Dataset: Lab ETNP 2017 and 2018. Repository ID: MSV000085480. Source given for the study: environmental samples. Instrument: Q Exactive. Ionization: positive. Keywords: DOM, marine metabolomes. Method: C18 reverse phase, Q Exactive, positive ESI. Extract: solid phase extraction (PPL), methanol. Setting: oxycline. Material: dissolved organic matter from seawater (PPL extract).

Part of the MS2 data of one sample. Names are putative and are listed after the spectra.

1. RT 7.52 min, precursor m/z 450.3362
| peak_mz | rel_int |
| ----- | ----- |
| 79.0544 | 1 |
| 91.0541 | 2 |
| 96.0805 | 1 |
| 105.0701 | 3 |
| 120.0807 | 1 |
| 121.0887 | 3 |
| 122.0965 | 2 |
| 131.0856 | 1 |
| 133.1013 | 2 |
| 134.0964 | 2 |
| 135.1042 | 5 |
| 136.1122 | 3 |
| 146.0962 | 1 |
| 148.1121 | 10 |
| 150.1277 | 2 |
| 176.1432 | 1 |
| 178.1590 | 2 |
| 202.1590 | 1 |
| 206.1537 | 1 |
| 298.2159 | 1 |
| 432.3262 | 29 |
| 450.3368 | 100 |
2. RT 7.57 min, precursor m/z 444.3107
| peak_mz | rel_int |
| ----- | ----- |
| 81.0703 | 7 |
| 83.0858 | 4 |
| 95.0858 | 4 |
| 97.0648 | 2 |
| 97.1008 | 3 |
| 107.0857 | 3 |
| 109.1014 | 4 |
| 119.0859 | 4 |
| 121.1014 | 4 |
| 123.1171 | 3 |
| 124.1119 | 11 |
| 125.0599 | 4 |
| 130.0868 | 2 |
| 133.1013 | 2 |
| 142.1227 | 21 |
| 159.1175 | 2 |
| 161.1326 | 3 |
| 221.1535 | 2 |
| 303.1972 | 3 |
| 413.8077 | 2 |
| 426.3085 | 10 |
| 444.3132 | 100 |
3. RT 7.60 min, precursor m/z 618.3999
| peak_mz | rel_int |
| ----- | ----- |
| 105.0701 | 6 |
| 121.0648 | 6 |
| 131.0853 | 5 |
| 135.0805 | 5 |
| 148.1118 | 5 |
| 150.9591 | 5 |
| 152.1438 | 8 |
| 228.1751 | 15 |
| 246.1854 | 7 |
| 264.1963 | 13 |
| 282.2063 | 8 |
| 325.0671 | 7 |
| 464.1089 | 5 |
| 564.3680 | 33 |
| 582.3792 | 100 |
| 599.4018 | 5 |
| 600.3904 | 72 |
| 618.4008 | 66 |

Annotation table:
1 (450.3362): Tentative composition C30H44NO2+.
Annotated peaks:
- 79.0544 C6H7+
- 91.0541 C7H7+
- 105.0701 C8H9+
- 122.0965 C8H12N+
- 131.0856 C10H11+
- 133.1013 C10H13+
- 134.0964 C9H12N+
- 135.1042 C9H13N+•
- 136.1122 C9H14N+
- 146.0962 C10H12N+
- 148.1121 C10H14N+
- 150.1277 C10H16N+
- 178.1590 C12H20N+
- 298.2159 C20H28NO+ (C10H16O lost)
- 432.3262 C30H42NO+ (H2O lost)
- 450.3368 C30H44NO2+ (precursor)
2 (444.3107): Composition C27H42NO4+; not identified further.
Annotated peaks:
- 81.0703 C6H9+
- 83.0858 C6H11+
- 95.0858 C7H11+
- 97.0648 C6H9O+
- 97.1008 C7H13+
- 107.0857 C8H11+
- 109.1014 C8H13+
- 119.0859 C9H11+
- 121.1014 C9H13+
- 123.1171 C9H15+
- 124.1119 C8H14N+
- 125.0599 C7H9O2+
- 130.0868 C6H12NO2+
- 133.1013 C10H13+
- 142.1227 C8H16NO+
- 159.1175 C12H15+
- 161.1326 C12H17+
- 221.1535 C14H21O2+
- 444.3132 C27H42NO4+ (precursor)
3 (618.3999): Composition C35H56NO8+; not identified further.
Annotated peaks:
- 105.0701 C8H9+
- 121.0648 C8H9O+
- 131.0853 C10H11+
- 135.0805 C9H11O+
- 148.1118 C10H14N+
- 152.1438 C10H18N+
- 228.1751 C16H22N+
- 246.1854 C16H24NO+
- 264.1963 C16H26NO2+
- 282.2063 C16H28NO3+
- 564.3680 C35H50NO5+ (3 H2O lost)
- 582.3792 C35H52NO6+ (2 H2O lost)
- 600.3904 C35H54NO7+ (H2O lost)
- 618.4008 C35H56NO8+ (precursor)
